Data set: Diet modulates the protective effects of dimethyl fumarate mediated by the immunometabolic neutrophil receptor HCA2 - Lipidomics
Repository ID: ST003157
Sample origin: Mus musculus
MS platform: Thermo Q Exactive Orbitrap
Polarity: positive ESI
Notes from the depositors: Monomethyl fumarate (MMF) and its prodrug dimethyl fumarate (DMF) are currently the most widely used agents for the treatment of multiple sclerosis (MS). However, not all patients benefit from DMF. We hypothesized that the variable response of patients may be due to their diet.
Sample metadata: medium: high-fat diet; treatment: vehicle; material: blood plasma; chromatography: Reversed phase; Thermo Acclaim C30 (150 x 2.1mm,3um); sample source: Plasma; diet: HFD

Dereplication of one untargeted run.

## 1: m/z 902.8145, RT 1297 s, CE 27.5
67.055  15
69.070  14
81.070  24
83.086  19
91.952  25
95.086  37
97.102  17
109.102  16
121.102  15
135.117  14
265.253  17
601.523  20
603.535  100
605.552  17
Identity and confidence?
Lipid: TG 54:3 (C57H104O6, [M+NH4]+).
Peaks:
605.552 C39H73O4+
603.535 C39H71O4+
601.523 C39H69O4+
265.253 C18H33O+
135.117 C10H15+
121.102 C9H13+
109.102 C8H13+
97.102 C7H13+
95.086 C7H11+
83.086 C6H11+
81.070 C6H9+
69.070 C5H9+
67.055 C5H7+

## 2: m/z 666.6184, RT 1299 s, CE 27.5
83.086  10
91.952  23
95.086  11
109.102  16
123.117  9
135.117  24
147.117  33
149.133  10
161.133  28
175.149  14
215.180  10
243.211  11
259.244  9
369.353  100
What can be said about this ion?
Lipid: CE 18:2 (C45H76O2, [M+NH4]+).
Peaks:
369.353 C27H45+
259.244 C19H31+
243.211 C18H27+
215.180 C16H23+
175.149 C13H19+
161.133 C12H17+
149.133 C11H17+
147.117 C11H15+
135.117 C10H15+
123.117 C9H15+
109.102 C8H13+
95.086 C7H11+
83.086 C6H11+

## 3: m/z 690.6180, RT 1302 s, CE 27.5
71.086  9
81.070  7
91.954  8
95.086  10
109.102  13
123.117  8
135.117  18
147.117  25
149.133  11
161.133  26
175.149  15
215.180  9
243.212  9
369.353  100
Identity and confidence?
Level 3: CE 20:4 | C47H76O2 | [M+NH4]+.
Peaks:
369.353 C27H45+
243.212 C18H27+
215.180 C16H23+
175.149 C13H19+
161.133 C12H17+
149.133 C11H17+
147.117 C11H15+
135.117 C10H15+
123.117 C9H15+
109.102 C8H13+
95.086 C7H11+
81.070 C6H9+
71.086 C5H11+

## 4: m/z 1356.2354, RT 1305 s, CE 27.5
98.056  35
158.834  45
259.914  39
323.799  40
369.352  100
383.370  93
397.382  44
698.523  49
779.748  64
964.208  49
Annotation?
Not annotated.

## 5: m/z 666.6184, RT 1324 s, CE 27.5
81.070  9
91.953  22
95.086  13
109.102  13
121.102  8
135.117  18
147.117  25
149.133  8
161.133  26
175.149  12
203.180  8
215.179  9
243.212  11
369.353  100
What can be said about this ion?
cholesteryl ester; CE 18:2; C45H76O2; [M+NH4]+.
Peaks:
369.353 C27H45+
243.212 C18H27+
215.179 C16H23+
203.180 C15H23+
175.149 C13H19+
161.133 C12H17+
149.133 C11H17+
147.117 C11H15+
135.117 C10H15+
121.102 C9H13+
109.102 C8H13+
95.086 C7H11+
81.070 C6H9+

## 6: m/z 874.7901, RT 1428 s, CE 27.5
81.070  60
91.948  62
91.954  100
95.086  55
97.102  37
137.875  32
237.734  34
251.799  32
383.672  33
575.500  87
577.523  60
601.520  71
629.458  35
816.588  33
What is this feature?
Level 3: TG 52:3 | C55H100O6 | [M+NH4]+.
Peaks:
601.520 C39H69O4+
577.523 C37H69O4+
97.102 C7H13+
95.086 C7H11+
81.070 C6H9+
